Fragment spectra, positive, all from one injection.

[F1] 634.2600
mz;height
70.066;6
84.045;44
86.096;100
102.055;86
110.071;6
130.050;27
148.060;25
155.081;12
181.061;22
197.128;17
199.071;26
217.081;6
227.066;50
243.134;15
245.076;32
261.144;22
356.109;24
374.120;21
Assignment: Ion C25H40N5O14+, likely [M+H]+ of C25H39N5O14; structure open. (p = 0.93). RT = 92 s.
Possible structures for C25H39N5O14 [M+H]+ (probability): CC(C)CC(NC(=O)C(CCC(=O)O)NC(=O)C(CC(=O)O)NC(=O)C(N)CCC(=O)O)C(=O)NC(CCC(=O)O)C(=O)O (in silico) 12%; CC(C)CC(NC(=O)C(CCC(=O)O)NC(=O)C(CCC(=O)O)NC(=O)C(CCC(=O)O)NC(=O)C(N)CC(=O)O)C(=O)O 4%; other 84%
Peak assignments: m/z 70.066 C4H8N+; m/z 84.045 C4H6NO+; m/z 86.096 C5H12N+; m/z 102.055 C4H8NO2+; m/z 110.071 C5H8N3+; m/z 130.050 C5H8NO3+; m/z 148.060 C5H10NO4+; m/z 155.081 C7H11N2O2+; m/z 181.061 C8H9N2O3+; m/z 197.128 C10H17N2O2+; m/z 199.071 C8H11N2O4+; m/z 217.081 C8H13N2O5+; m/z 227.066 C9H11N2O5+; m/z 243.134 C11H19N2O4+; m/z 261.144 C11H21N2O5+; m/z 356.109 C14H18N3O8+; m/z 374.120 C14H20N3O9+

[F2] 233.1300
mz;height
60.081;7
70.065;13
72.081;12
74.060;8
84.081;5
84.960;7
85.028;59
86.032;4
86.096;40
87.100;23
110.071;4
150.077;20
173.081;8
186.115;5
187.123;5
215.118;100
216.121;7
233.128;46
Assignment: Composition C13H17N2O2+; not identified further. (p = 0.90). RT = 81 s.
Peak assignments: m/z 60.081 C3H10N+ (C10H7NO2 lost); m/z 70.065 C4H8N+ (C9H9NO2 lost); m/z 72.081 C4H10N+ (C9H7NO2 lost); m/z 74.060 C3H8NO+ (C10H9NO lost); m/z 84.081 C5H10N+ (C8H7NO2 lost); m/z 85.028 C4H5O2+ (C9H12N2 lost); m/z 86.096 C5H12N+ (C8H5NO2 lost); m/z 187.123 C12H15N2+ (CH2O2 lost); m/z 215.118 C13H15N2O+ (H2O lost); m/z 233.128 C13H17N2O2+ (precursor)

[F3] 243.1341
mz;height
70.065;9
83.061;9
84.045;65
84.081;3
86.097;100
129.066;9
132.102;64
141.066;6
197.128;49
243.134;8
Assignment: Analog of Pyroglutamylvaline (CC(C)C(NC(=O)C1CCC(=O)N1)C(=O)O); mass difference +14.0157, +CH2. Likely C11H18N2O4, observed as [M+H]+. Likely change: one more CH2 (methylated form or homolog). Treat the relationship as a lead only. RT = 55 s.
Peak assignments: m/z 70.065 C4H8N+ (C7H11NO4 lost); m/z 84.045 C4H6NO+ (C7H13NO3 lost); m/z 84.081 C5H10N+ (C6H9NO4 lost); m/z 86.097 C5H12N+ (C6H7NO4 lost); m/z 129.066 C5H9N2O2+ (C6H10O2 lost); m/z 132.102 C6H14NO2+ (C5H5NO2 lost); m/z 197.128 C10H17N2O2+ (CH2O2 lost); m/z 243.134 C11H19N2O4+ (precursor)

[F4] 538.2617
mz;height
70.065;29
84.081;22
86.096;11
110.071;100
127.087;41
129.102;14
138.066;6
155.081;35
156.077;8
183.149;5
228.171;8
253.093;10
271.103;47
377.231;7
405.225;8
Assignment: Ion C23H36N7O8+, likely [M+H]+ of C23H35N7O8; structure open. Likely class: Polypeptides. (p = 0.99). RT = 68 s.
Possible structures for C23H35N7O8 [M+H]+ (probability): CC(C)CC(NC(=O)C1CCCN1C(=O)CN)C(=O)NC(Cc1cnc[nH]1)C(=O)NC(CC(=O)O)C(=O)O (in silico) 17%; other 83%
Peak assignments: m/z 70.065 C4H8N+; m/z 84.081 C5H10N+; m/z 86.096 C5H12N+; m/z 110.071 C5H8N3+; m/z 127.087 C6H11N2O+; m/z 129.102 C6H13N2O+; m/z 138.066 C6H8N3O+; m/z 155.081 C7H11N2O2+; m/z 156.077 C6H10N3O2+; m/z 183.149 C10H19N2O+; m/z 228.171 C11H22N3O2+; m/z 253.093 C10H13N4O4+; m/z 271.103 C10H15N4O5+

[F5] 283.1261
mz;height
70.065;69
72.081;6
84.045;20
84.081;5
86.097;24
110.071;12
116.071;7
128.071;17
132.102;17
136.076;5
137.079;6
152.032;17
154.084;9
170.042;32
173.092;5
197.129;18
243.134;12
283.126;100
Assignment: Ion C11H20N2NaO5+, likely [M+Na]+ of C11H20N2O5; structure open. Likely class: Carboxylic acids and derivatives. (p = 0.97). RT = 64 s.
Peak assignments: m/z 70.065 C4H8N+; m/z 72.081 C4H10N+; m/z 84.045 C4H6NO+ (C7H14NNaO4 lost); m/z 84.081 C5H10N+ (C6H10NNaO5 lost); m/z 86.097 C5H12N+ (C6H8NNaO5 lost); m/z 116.071 C5H10NO2+ (C6H10NNaO3 lost); m/z 128.071 C6H10NO2+ (C5H10NNaO3 lost); m/z 132.102 C6H14NO2+ (C5H6NNaO3 lost); m/z 136.076 C8H10NO+ (C3H10NNaO4 lost); m/z 152.032 C5H7NNaO3+ (C6H13NO2 lost); m/z 154.084 C6H13NNaO2+ (C5H7NO3 lost); m/z 170.042 C5H9NNaO4+ (C6H11NO lost); m/z 173.092 C7H13N2O3+ (C4H7NaO2 lost); m/z 197.129 C10H17N2O2+ (CH3NaO3 lost); m/z 243.134 C11H19N2O4+ (HNaO lost); m/z 283.126 C11H20N2NaO5+ (precursor)

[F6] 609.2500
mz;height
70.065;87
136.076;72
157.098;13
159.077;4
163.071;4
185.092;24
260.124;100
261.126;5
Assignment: Composition C26H37N6O11+; not identified further. (p = 0.98). RT = 100 s.
Peak assignments: m/z 70.065 C4H8N+; m/z 136.076 C8H10NO+; m/z 157.098 C7H13N2O2+; m/z 163.071 C5H11N2O4+; m/z 185.092 C8H13N2O3+; m/z 260.124 C10H18N3O5+

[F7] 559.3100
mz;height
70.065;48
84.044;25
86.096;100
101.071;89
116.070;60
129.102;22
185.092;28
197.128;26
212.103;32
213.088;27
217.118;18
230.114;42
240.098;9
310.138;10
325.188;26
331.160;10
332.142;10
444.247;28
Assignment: Ion C24H43N6O9+, likely [M+H]+ of C24H42N6O9; structure open. Likely class: Polypeptides. (p = 0.99). RT = 80 s.
Peak assignments: m/z 70.065 C4H8N+; m/z 84.044 C4H6NO+; m/z 86.096 C5H12N+; m/z 101.071 C4H9N2O+; m/z 116.070 C5H10NO2+; m/z 129.102 C6H13N2O+; m/z 185.092 C8H13N2O3+; m/z 197.128 C10H17N2O2+; m/z 212.103 C9H14N3O3+; m/z 217.118 C9H17N2O4+; m/z 230.114 C9H16N3O4+; m/z 240.098 C10H14N3O4+; m/z 331.160 C13H23N4O6+; m/z 332.142 C8H22N5O9+

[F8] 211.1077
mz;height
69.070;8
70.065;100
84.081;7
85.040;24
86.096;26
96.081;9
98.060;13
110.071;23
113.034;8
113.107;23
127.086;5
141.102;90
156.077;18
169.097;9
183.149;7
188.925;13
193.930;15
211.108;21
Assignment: Composition C10H15N2O3+; not identified further. Likely class: Carboxylic acids and derivatives. (p = 0.99). RT = 77 s.
Peak assignments: m/z 69.070 C5H9+ (C5H6N2O3 lost); m/z 70.065 C4H8N+ (C6H7NO3 lost); m/z 84.081 C5H10N+ (C5H5NO3 lost); m/z 85.040 C3H5N2O+ (C7H10O2 lost); m/z 86.096 C5H12N+ (C5H3NO3 lost); m/z 96.081 C6H10N+ (C4H5NO3 lost); m/z 98.060 C5H8NO+ (C5H7NO2 lost); m/z 113.034 C4H5N2O2+ (C6H10O lost); m/z 113.107 C6H13N2+ (C4H2O3 lost); m/z 127.086 C6H11N2O+ (C4H4O2 lost); m/z 141.102 C7H13N2O+ (C3H2O2 lost); m/z 169.097 C8H13N2O2+ (C2H2O lost); m/z 211.108 C10H15N2O3+ (precursor)

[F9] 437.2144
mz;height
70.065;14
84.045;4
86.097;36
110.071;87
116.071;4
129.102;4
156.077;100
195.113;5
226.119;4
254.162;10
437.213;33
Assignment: Composition C19H29N6O6+; not identified further. Likely class: Polypeptides. (p = 0.96). RT = 61 s.
Peak assignments: m/z 70.065 C4H8N+; m/z 84.045 C4H6NO+; m/z 86.097 C5H12N+; m/z 110.071 C5H8N3+; m/z 116.071 C5H10NO2+; m/z 156.077 C6H10N3O2+; m/z 195.113 C10H15N2O2+; m/z 226.119 C10H16N3O3+; m/z 254.162 C11H20N5O2+ (C8H9NO4 lost); m/z 437.213 C19H29N6O6+ (precursor)

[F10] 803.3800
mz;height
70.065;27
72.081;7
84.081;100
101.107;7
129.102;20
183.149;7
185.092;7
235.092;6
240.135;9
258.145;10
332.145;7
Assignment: Composition C33H55N8O15+; not identified further. (p = 0.90). RT = 60 s.
Peak assignments: m/z 70.065 C4H8N+; m/z 72.081 C4H10N+; m/z 84.081 C5H10N+; m/z 101.107 C5H13N2+; m/z 129.102 C6H13N2O+; m/z 183.149 C10H19N2O+; m/z 185.092 C8H13N2O3+; m/z 235.092 C8H15N2O6+; m/z 240.135 C11H18N3O3+; m/z 258.145 C11H20N3O4+

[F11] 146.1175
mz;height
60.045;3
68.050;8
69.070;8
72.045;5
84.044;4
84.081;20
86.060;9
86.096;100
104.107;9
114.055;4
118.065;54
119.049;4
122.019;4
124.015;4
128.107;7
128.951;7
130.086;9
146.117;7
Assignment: Composition C7H16NO2+; not identified further. Likely class: Carboxylic acids and derivatives. (p = 0.99). RT = 79 s.
Peak assignments: m/z 68.050 C4H6N+ (C3H10O2 lost); m/z 69.070 C5H9+ (C2H7NO2 lost); m/z 72.045 C3H6NO+ (C4H10O lost); m/z 84.081 C5H10N+ (C2H6O2 lost); m/z 86.060 C4H8NO+ (C3H8O lost); m/z 86.096 C5H12N+ (C2H4O2 lost); m/z 104.107 C5H14NO+ (C2H2O lost); m/z 128.107 C7H14NO+ (H2O lost); m/z 130.086 C6H12NO2+ (CH4 lost); m/z 146.117 C7H16NO2+ (precursor)

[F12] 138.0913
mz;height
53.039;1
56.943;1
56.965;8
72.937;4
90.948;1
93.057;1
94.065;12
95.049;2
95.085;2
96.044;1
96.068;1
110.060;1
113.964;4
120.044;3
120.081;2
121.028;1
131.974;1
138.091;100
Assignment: Composition C8H12NO+; not identified further. (p = 0.98). RT = 76 s.
Peak assignments: m/z 53.039 C4H5+ (C4H7NO lost); m/z 93.057 C6H7N+•; m/z 94.065 C6H8N+ (C2H4O lost); m/z 95.049 C6H7O+ (C2H5N lost); m/z 95.085 C7H11+ (HNCO lost); m/z 96.044 C5H6NO+ (C3H6 lost); m/z 110.060 C6H8NO+ (C2H4 lost); m/z 120.081 C8H10N+ (H2O lost); m/z 138.091 C8H12NO+ (precursor)

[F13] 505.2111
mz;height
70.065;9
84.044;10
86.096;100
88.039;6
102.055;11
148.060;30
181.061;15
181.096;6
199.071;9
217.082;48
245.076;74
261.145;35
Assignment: Composition C20H33N4O11+; not identified further. Likely class: Polypeptides. (p = 1.00). RT = 76 s.
Peak assignments: m/z 70.065 C4H8N+; m/z 84.044 C4H6NO+; m/z 86.096 C5H12N+; m/z 88.039 C3H6NO2+; m/z 102.055 C4H8NO2+; m/z 148.060 C5H10NO4+; m/z 181.061 C8H9N2O3+; m/z 181.096 C9H13N2O2+; m/z 199.071 C8H11N2O4+; m/z 217.082 C8H13N2O5+; m/z 245.076 C9H13N2O6+; m/z 261.145 C11H21N2O5+

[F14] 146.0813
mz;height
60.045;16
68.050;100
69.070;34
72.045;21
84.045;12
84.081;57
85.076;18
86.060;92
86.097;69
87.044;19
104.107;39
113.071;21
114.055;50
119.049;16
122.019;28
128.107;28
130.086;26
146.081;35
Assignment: Ion C6H12NO3+, likely [M+H]+ of C6H11NO3; structure open. (p = 0.84). RT = 64 s.
Peak assignments: m/z 60.045 C2H6NO+ (C4H6O2 lost); m/z 68.050 C4H6N+ (C2H6O3 lost); m/z 69.070 C5H9+ (CH3NO3 lost); m/z 72.045 C3H6NO+ (C3H6O2 lost); m/z 84.045 C4H6NO+ (C2H6O2 lost); m/z 84.081 C5H10N+ (CH2O3 lost); m/z 86.060 C4H8NO+ (C2H4O2 lost); m/z 87.044 C4H7O2+ (C2H5NO lost); m/z 114.055 C5H8NO2+ (CH4O lost); m/z 146.081 C6H12NO3+ (precursor)

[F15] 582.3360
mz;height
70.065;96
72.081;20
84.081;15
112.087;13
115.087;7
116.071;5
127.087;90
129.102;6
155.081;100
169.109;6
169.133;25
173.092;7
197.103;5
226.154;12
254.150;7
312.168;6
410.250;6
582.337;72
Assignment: Ion C25H44N9O7+, likely [M+H]+ of C25H43N9O7; structure open. Likely class: Polypeptides. (p = 0.99). RT = 77 s.
Peak assignments: m/z 70.065 C4H8N+; m/z 72.081 C4H10N+; m/z 84.081 C5H10N+; m/z 112.087 C5H10N3+; m/z 115.087 C5H11N2O+; m/z 116.071 C5H10NO2+; m/z 127.087 C6H11N2O+; m/z 129.102 C6H13N2O+; m/z 155.081 C7H11N2O2+; m/z 169.109 C7H13N4O+; m/z 169.133 C9H17N2O+; m/z 173.092 C7H13N2O3+; m/z 197.103 C8H13N4O2+; m/z 226.154 C11H20N3O2+; m/z 254.150 C12H20N3O3+; m/z 410.250 C18H32N7O4+ (C7H12N2O3 lost); m/z 582.337 C25H44N9O7+ (precursor)

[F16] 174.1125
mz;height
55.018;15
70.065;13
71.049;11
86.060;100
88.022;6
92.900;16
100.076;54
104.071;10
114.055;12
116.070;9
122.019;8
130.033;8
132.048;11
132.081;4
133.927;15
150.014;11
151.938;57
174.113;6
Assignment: Ion C8H16NO3+, likely [M+H]+ of C8H15NO3; structure open. (p = 0.94). RT = 97 s.
Peak assignments: m/z 55.018 C3H3O+ (C5H13NO2 lost); m/z 70.065 C4H8N+ (C4H8O3 lost); m/z 71.049 C4H7O+ (C4H9NO2 lost); m/z 86.060 C4H8NO+ (C4H8O2 lost); m/z 100.076 C5H10NO+ (C3H6O2 lost); m/z 104.071 C4H10NO2+ (C4H6O lost); m/z 114.055 C5H8NO2+ (C3H8O lost); m/z 116.070 C5H10NO2+ (C3H6O lost); m/z 174.113 C8H16NO3+ (precursor)

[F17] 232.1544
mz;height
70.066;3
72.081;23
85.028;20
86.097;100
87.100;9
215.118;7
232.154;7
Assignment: Composition C11H22NO4+; not identified further. (p = 1.00). RT = 83 s.
Peak assignments: m/z 72.081 C4H10N+ (C7H12O4 lost); m/z 85.028 C4H5O2+ (C7H17NO2 lost); m/z 86.097 C5H12N+ (C6H10O4 lost); m/z 232.154 C11H22NO4+ (precursor)

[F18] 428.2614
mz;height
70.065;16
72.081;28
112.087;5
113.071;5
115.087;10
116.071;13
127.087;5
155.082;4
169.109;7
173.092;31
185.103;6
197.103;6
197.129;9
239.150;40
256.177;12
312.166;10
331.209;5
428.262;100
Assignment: Ion C18H34N7O5+, likely [M+H]+ of C18H33N7O5; structure open. (p = 1.00). RT = 58 s.
Possible structures for C18H33N7O5 [M+H]+ (probability): CC(C)C(N)C(=O)NC(CCCNC(=N)N)C(=O)NCC(=O)N1CCCC1C(=O)O (in silico) 17%; other 83%
Peak assignments: m/z 70.065 C4H8N+; m/z 72.081 C4H10N+; m/z 112.087 C5H10N3+; m/z 113.071 C5H9N2O+; m/z 115.087 C5H11N2O+; m/z 116.071 C5H10NO2+; m/z 127.087 C6H11N2O+; m/z 155.082 C7H11N2O2+; m/z 169.109 C7H13N4O+; m/z 173.092 C7H13N2O3+; m/z 185.103 C7H13N4O2+; m/z 197.103 C8H13N4O2+; m/z 197.129 C10H17N2O2+; m/z 239.150 C11H19N4O2+ (C7H15N3O3 lost); m/z 256.177 C11H22N5O2+ (C7H12N2O3 lost); m/z 312.166 C13H22N5O4+ (C5H12N2O lost); m/z 331.209 C13H27N6O4+ (C5H7NO lost); m/z 428.262 C18H34N7O5+ (precursor)

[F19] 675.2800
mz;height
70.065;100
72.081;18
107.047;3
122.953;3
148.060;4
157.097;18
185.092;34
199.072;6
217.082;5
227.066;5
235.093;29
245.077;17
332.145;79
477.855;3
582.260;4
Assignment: Ion C27H43N6O14+, likely [M+H]+ of C27H42N6O14; structure open. (p = 0.91). RT = 98 s.
Possible structures for C27H42N6O14 [M+H]+ (probability): CC(C)C(NC(=O)C(CC(=O)O)NC(=O)C(N)CCC(=O)O)C(=O)N1CCCC1C(=O)NC(CO)C(=O)NC(CCC(=O)O)C(=O)O (in silico) 10%; other 90%
Peak assignments: m/z 70.065 C4H8N+; m/z 72.081 C4H10N+; m/z 148.060 C5H10NO4+; m/z 157.097 C7H13N2O2+; m/z 185.092 C8H13N2O3+; m/z 227.066 C9H11N2O5+; m/z 235.093 C8H15N2O6+; m/z 332.145 C13H22N3O7+

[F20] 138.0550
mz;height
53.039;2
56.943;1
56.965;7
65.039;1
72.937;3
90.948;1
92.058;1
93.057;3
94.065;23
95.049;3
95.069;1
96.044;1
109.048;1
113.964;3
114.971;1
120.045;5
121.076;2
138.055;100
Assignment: Composition C7H8NO2+; not identified further. (p = 1.00). RT = 68 s.
Peak assignments: m/z 53.039 C4H5+ (C3H3NO2 lost); m/z 65.039 C5H5+ (C2H3NO2 lost); m/z 93.057 C6H7N+•; m/z 94.065 C6H8N+ (CO2 lost); m/z 95.049 C6H7O+ (HNCO lost); m/z 96.044 C5H6NO+ (C2H2O lost); m/z 120.045 C7H6NO+ (H2O lost); m/z 138.055 C7H8NO2+ (precursor)

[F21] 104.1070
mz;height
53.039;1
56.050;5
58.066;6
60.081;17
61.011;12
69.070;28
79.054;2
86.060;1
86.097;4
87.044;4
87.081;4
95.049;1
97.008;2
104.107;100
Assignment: Composition C5H14NO+; not identified further. (p = 0.99). RT = 58 s.
Peak assignments: m/z 56.050 C3H6N+ (C2H8O lost); m/z 58.066 C3H8N+ (C2H6O lost); m/z 60.081 C3H10N+ (C2H4O lost); m/z 69.070 C5H9+ (H2O + NH3 lost); m/z 86.097 C5H12N+ (H2O lost); m/z 87.081 C5H11O+ (NH3 lost); m/z 104.107 C5H14NO+ (precursor)

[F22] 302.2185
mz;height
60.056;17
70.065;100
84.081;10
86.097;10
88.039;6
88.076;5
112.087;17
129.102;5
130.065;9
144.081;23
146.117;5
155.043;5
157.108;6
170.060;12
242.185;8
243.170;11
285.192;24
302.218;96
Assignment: Ion C13H28N5O3+, likely [M+H]+ of C13H27N5O3; structure open. Likely class: Carboxylic acids and derivatives. (p = 0.99). RT = 75 s.
Peak assignments: m/z 70.065 C4H8N+; m/z 84.081 C5H10N+; m/z 86.097 C5H12N+; m/z 88.039 C3H6NO2+; m/z 88.076 C4H10NO+; m/z 112.087 C5H10N3+ (C8H18N2O3 lost); m/z 129.102 C6H13N2O+ (C7H15N3O2 lost); m/z 130.065 C9H8N+ (C4H20N4O3 lost); m/z 144.081 C10H10N+ (C3H18N4O3 lost); m/z 146.117 C7H16NO2+ (C6H12N4O lost); m/z 157.108 C6H13N4O+ (C7H15NO2 lost); m/z 242.185 C12H24N3O2+ (CH4N2O lost); m/z 243.170 C12H23N2O3+ (CH5N3 lost); m/z 285.192 C13H25N4O3+ (NH3 lost); m/z 302.218 C13H28N5O3+ (precursor)

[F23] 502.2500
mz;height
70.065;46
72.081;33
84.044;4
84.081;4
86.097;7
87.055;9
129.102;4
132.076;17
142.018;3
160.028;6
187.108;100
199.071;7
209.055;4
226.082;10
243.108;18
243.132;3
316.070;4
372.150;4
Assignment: Ion C21H36N5O9+, likely [M+H]+ of C21H35N5O9; structure open. Likely class: Polypeptides. (p = 0.95). RT = 85 s.
Peak assignments: m/z 70.065 C4H8N+; m/z 72.081 C4H10N+; m/z 84.044 C4H6NO+; m/z 84.081 C5H10N+; m/z 86.097 C5H12N+; m/z 87.055 C3H7N2O+; m/z 129.102 C6H13N2O+; m/z 132.076 C4H10N3O2+; m/z 187.108 C8H15N2O3+; m/z 199.071 C8H11N2O4+; m/z 226.082 C9H12N3O4+; m/z 372.150 C14H22N5O7+ (C7H14O2 lost)

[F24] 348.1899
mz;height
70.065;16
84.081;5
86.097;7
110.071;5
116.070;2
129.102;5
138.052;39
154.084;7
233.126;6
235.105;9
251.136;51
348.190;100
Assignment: Ion C16H27N3NaO4+, likely [M+Na]+ of C16H27N3O4; structure open. (p = 0.98). RT = 103 s.
Possible structures for C16H27N3O4 [M+Na]+ (probability): Ile-Pro-Pro, CCC(C)C(N)C(=O)N1CCCC1C(=O)N1CCCC1C(=O)O 12%; Leu-Pro-Pro, CC(C)CC(N)C(=O)N1CCCC1C(=O)N1CCCC1C(=O)O 4%; other 84%
Peak assignments: m/z 70.065 C4H8N+; m/z 84.081 C5H10N+; m/z 86.097 C5H12N+; m/z 110.071 C5H8N3+; m/z 116.070 C5H10NO2+; m/z 129.102 C6H13N2O+; m/z 138.052 C5H9NNaO2+; m/z 154.084 C6H13NNaO2+ (C10H14N2O2 lost); m/z 233.126 C11H18N2NaO2+ (C5H9NO2 lost); m/z 235.105 C10H16N2NaO3+ (C6H11NO lost); m/z 251.136 C11H20N2NaO3+ (C5H7NO lost); m/z 348.190 C16H27N3NaO4+ (precursor)

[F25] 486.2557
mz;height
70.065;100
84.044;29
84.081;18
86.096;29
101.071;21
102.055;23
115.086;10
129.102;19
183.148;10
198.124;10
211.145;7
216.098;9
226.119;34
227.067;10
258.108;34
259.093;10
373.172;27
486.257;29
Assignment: Ion C21H36N5O8+, likely [M+H]+ of C21H35N5O8; structure open. Likely class: Polypeptides. (p = 0.96). RT = 105 s.
Possible structures for C21H35N5O8 [M+H]+ (probability): CCC(C)C(N)C(=O)N1CCCC1C(=O)NC(CCC(N)=O)C(=O)NC(CCC(=O)O)C(=O)O (in silico) 7%; CC(C)CC(N)C(=O)N1CCCC1C(=O)NC(CCC(N)=O)C(=O)NC(CCC(=O)O)C(=O)O (in silico) 3%; other 90%
Peak assignments: m/z 70.065 C4H8N+; m/z 84.044 C4H6NO+; m/z 84.081 C5H10N+; m/z 86.096 C5H12N+; m/z 101.071 C4H9N2O+; m/z 102.055 C4H8NO2+; m/z 115.086 C5H11N2O+; m/z 129.102 C6H13N2O+; m/z 183.148 C10H19N2O+; m/z 198.124 C9H16N3O2+; m/z 211.145 C11H19N2O2+; m/z 216.098 C8H14N3O4+; m/z 226.119 C10H16N3O3+; m/z 227.067 C9H11N2O5+; m/z 258.108 C10H16N3O5+; m/z 259.093 C10H15N2O6+; m/z 373.172 C15H25N4O7+ (C6H11NO lost); m/z 486.257 C21H36N5O8+ (precursor)

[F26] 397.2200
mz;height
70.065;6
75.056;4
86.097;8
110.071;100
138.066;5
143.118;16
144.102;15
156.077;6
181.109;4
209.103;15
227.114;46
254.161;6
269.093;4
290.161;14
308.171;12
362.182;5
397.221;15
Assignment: Ion C17H29N6O5+, likely [M+H]+ of C17H28N6O5; structure open. Likely class: Polypeptides. (p = 0.99). RT = 61 s.
Possible structures for C17H28N6O5 [M+H]+ (probability): CC(C)CC(NC(=O)CN)C(=O)NC(Cc1cnc[nH]1)C(=O)NC(C)C(=O)O (in silico) 12%; CCC(C)C(NC(=O)CN)C(=O)NC(Cc1cnc[nH]1)C(=O)NC(C)C(=O)O (in silico) 10%; other 78%
Peak assignments: m/z 70.065 C4H8N+; m/z 75.056 C2H7N2O+; m/z 86.097 C5H12N+; m/z 110.071 C5H8N3+; m/z 138.066 C6H8N3O+; m/z 143.118 C7H15N2O+; m/z 144.102 C7H14NO2+; m/z 156.077 C6H10N3O2+; m/z 209.103 C9H13N4O2+ (C8H16N2O3 lost); m/z 227.114 C9H15N4O3+ (C8H14N2O2 lost); m/z 254.161 C11H20N5O2+ (C6H9NO3 lost); m/z 290.161 C14H20N5O2+ (C3H9NO3 lost); m/z 308.171 C14H22N5O3+ (C3H7NO2 lost); m/z 362.182 C17H24N5O4+ (H2O + NH3 lost); m/z 397.221 C17H29N6O5+ (precursor)

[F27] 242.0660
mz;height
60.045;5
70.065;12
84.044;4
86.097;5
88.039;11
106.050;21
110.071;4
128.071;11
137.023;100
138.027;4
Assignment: Ion C10H12NO6+, likely [M+H]+ of C10H11NO6; structure open. Likely class: Carboxylic acids and derivatives. (p = 0.96). RT = 84 s.
Possible structures for C10H11NO6 [M+H]+ (probability): N-(2,3-Dihydroxybenzoyl)-serine, O=C(NC(CO)C(=O)O)c1cccc(O)c1O 52%; 2-[(2,4-dihydroxybenzoyl)amino]-3-hydroxypropanoic acid, O=C(NC(CO)C(=O)O)c1ccc(O)cc1O 14%; 2-[(2,6-dihydroxybenzoyl)amino]-3-hydroxypropanoic acid, O=C(NC(CO)C(=O)O)c1c(O)cccc1O 7%; other 27%
Peak assignments: m/z 60.045 C2H6NO+ (C8H6O5 lost); m/z 70.065 C4H8N+ (C6H4O6 lost); m/z 88.039 C3H6NO2+ (C7H6O4 lost); m/z 106.050 C3H8NO3+ (C7H4O3 lost); m/z 128.071 C6H10NO2+ (C4H2O4 lost); m/z 137.023 C7H5O3+ (C3H7NO3 lost)

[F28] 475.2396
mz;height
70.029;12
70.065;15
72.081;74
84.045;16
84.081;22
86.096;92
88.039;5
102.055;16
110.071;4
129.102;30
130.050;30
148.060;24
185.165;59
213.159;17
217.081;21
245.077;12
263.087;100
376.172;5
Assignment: Ion C20H35N4O9+, likely [M+H]+ of C20H34N4O9; structure open. Likely class: Polypeptides. (p = 0.96). RT = 78 s.
Peak assignments: m/z 70.029 C3H4NO+; m/z 70.065 C4H8N+; m/z 72.081 C4H10N+; m/z 84.045 C4H6NO+; m/z 84.081 C5H10N+; m/z 86.096 C5H12N+; m/z 88.039 C3H6NO2+; m/z 102.055 C4H8NO2+; m/z 110.071 C5H8N3+; m/z 129.102 C6H13N2O+; m/z 130.050 C5H8NO3+; m/z 148.060 C5H10NO4+; m/z 185.165 C10H21N2O+; m/z 213.159 C11H21N2O2+; m/z 217.081 C8H13N2O5+; m/z 245.077 C9H13N2O6+; m/z 263.087 C9H15N2O7+; m/z 376.172 C15H26N3O8+ (C5H9NO lost)

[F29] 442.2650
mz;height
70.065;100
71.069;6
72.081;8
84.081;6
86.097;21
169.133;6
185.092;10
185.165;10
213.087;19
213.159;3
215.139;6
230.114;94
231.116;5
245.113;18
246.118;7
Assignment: Ion C20H36N5O6+, likely [M+H]+ of C20H35N5O6; structure open. (p = 0.97). RT = 83 s.
Possible structures for C20H35N5O6 [M+H]+ (probability): CC(C)CC(N)C(=O)NC(C(=O)N1CCCC1C(=O)NC(CC(N)=O)C(=O)O)C(C)C (in silico) 7%; CCC(C)C(N)C(=O)NC(C(=O)N1CCCC1C(=O)NC(CC(N)=O)C(=O)O)C(C)C (in silico) 4%; other 89%
Peak assignments: m/z 70.065 C4H8N+; m/z 72.081 C4H10N+; m/z 84.081 C5H10N+; m/z 86.097 C5H12N+; m/z 169.133 C9H17N2O+; m/z 185.092 C8H13N2O3+; m/z 185.165 C10H21N2O+; m/z 213.087 C9H13N2O4+; m/z 215.139 C10H19N2O3+; m/z 230.114 C9H16N3O4+; m/z 245.113 C10H17N2O5+ (C10H19N3O lost)

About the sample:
Source: Escherichia coli
Acquired on: Q Exactive
Preparation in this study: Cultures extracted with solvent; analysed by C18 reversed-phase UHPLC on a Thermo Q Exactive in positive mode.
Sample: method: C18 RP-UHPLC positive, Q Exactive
Dataset: cheese cultures - Jan 2018
